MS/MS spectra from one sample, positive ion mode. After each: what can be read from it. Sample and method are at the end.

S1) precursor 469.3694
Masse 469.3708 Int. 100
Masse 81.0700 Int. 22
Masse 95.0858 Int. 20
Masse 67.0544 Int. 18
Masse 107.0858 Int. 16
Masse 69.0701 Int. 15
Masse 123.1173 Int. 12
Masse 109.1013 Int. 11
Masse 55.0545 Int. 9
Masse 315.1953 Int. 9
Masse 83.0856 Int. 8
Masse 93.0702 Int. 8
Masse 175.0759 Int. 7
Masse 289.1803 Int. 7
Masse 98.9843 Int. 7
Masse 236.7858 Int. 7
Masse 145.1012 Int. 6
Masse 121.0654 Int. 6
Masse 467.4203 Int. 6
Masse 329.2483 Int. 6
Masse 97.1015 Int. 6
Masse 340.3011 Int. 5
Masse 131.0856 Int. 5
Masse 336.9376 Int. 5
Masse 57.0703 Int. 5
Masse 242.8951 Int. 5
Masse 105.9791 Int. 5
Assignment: Composition C31H49O3+; not identified further. tR 528 s.
Assigned peaks: 469.3708 precursor; 329.2483 C22H33O2+; 315.1953 C20H27O3+; 289.1803 C18H25O3+; 175.0759 C11H11O2+; 145.1012 C11H13+; 131.0856 C10H11+; 123.1173 C9H15+; 121.0654 C8H9O+; 109.1013 C8H13+; 107.0858 C8H11+; 97.1015 C7H13+; 95.0858 C7H11+; 93.0702 C7H9+; 83.0856 C6H11+; 81.0700 C6H9+; 69.0701 C5H9+; 67.0544 C5H7+; 57.0703 C4H9+; 55.0545 C4H7+

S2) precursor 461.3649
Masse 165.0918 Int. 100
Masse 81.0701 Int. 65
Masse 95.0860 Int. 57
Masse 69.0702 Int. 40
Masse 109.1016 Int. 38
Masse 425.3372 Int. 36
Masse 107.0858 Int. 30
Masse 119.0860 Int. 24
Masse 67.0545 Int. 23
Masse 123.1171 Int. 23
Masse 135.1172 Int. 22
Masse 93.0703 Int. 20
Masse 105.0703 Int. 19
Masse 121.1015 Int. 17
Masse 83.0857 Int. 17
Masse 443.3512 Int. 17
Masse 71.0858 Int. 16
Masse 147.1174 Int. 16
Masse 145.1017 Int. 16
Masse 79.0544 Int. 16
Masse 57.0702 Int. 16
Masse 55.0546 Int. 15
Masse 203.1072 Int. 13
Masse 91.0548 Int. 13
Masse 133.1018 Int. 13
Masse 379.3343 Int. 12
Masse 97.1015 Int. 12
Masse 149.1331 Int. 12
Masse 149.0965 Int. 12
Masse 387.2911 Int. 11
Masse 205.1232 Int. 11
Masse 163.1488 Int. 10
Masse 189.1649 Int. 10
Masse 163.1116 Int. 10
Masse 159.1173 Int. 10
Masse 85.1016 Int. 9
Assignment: Level 3: related to the [M+H-H2O]+ ion of Panaxatriol, CC1(C)CCCC(C)(C2CCC3(C)C2C(O)CC2C4(C)CCC(O)C(C)(C)C4C(O)CC23C)O1, with +O -CH2 (+1.9793 Da). 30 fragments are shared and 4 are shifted. That gives C29H49O4+. The scaffold is a hypothesis. tR 528 s.
Assigned peaks: 443.3512 C29H47O3+; 189.1649 C14H21+; 163.1488 C12H19+; 163.1116 C11H15O+; 159.1173 C12H15+; 149.1331 C11H17+; 149.0965 C10H13O+; 147.1174 C11H15+; 145.1017 C11H13+; 135.1172 C10H15+; 133.1018 C10H13+; 123.1171 C9H15+; 121.1015 C9H13+; 119.0860 C9H11+; 109.1016 C8H13+; 107.0858 C8H11+; 105.0703 C8H9+; 95.0860 C7H11+; 93.0703 C7H9+; 91.0548 C7H7+; 83.0857 C6H11+; 81.0701 C6H9+; 79.0544 C6H7+; 69.0702 C5H9+; 67.0545 C5H7+; 57.0702 C4H9+

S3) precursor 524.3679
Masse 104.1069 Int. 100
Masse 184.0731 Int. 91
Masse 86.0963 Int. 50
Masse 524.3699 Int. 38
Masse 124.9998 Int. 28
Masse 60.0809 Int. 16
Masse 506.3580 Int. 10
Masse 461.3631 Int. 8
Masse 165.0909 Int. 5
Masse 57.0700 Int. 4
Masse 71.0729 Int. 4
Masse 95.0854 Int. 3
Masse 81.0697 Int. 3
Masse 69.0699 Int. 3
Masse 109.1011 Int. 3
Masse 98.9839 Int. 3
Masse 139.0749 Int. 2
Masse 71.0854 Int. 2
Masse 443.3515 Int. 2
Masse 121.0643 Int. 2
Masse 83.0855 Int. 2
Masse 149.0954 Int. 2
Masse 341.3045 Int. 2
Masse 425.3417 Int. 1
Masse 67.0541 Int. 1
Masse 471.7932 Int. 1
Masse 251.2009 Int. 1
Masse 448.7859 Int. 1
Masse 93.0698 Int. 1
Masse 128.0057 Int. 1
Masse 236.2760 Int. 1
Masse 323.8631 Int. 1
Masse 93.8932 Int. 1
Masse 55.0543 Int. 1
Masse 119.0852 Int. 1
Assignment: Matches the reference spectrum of LPC 18:0: C26H55NO7P, ion [M]+. tR 497 s.
Assigned peaks: 524.3699 precursor; 184.0731 C5H15NO4P+; 124.9998 C2H6O4P+; 104.1069 C5H14NO+; 86.0963 C5H12N+; 60.0809 C3H10N+

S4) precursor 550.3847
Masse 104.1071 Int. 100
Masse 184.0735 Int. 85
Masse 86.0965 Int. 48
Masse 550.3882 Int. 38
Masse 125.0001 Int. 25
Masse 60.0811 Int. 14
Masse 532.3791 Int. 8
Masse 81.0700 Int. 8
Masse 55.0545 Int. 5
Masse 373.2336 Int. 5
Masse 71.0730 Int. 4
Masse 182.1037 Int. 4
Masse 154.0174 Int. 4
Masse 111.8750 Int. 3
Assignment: Composition C28H57NO7P+; not identified further. Likely class: Glycerophospholipids. tR 505 s.
Assigned peaks: 550.3882 precursor; 532.3791 C28H55NO6P+; 373.2336 C16H38O7P+; 184.0735 C5H15NO4P+; 125.0001 C2H6O4P+; 104.1071 C5H14NO+; 86.0965 C5H12N+; 81.0700 C6H9+; 60.0811 C3H10N+; 55.0545 C4H7+

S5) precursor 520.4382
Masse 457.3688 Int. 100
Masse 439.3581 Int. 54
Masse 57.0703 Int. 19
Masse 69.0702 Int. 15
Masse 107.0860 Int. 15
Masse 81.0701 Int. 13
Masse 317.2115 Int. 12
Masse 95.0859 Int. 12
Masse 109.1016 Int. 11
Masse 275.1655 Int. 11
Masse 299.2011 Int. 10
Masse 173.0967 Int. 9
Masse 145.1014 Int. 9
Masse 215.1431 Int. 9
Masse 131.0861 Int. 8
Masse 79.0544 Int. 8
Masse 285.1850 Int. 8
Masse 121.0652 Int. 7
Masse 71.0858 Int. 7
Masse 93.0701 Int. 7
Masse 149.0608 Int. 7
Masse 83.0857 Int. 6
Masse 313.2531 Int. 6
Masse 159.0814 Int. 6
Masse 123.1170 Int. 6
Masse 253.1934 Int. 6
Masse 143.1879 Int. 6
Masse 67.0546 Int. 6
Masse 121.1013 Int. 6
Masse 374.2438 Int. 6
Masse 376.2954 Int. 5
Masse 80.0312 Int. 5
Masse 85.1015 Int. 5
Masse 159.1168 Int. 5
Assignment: Likely formula C32H54O4 ([M+NH4]+, ion C32H58NO4+). tR 517 s.
Candidates for C32H54O4 [M+NH4]+, with the chance of each: 14% diethyl 3,5-didecylbenzene-1,2-dicarboxylate, CCCCCCCCCCc1cc(CCCCCCCCCC)c(C(=O)OCC)c(C(=O)OCC)c1; 86% other
Assigned peaks: 457.3688 C30H49O3+; 439.3581 C30H47O2+; 285.1850 C19H25O2+; 275.1655 C17H23O3+; 215.1431 C15H19O+; 173.0967 C12H13O+; 159.1168 C12H15+; 159.0814 C11H11O+; 149.0608 C9H9O2+; 145.1014 C11H13+; 131.0861 C10H11+; 123.1170 C9H15+; 121.1013 C9H13+; 121.0652 C8H9O+; 109.1016 C8H13+; 107.0860 C8H11+; 95.0859 C7H11+; 93.0701 C7H9+; 85.1015 C6H13+; 83.0857 C6H11+; 81.0701 C6H9+; 79.0544 C6H7+; 71.0858 C5H11+; 69.0702 C5H9+; 67.0546 C5H7+; 57.0703 C4H9+

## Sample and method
Species: Mus musculus
Acquired on: Q Exactive
Dataset: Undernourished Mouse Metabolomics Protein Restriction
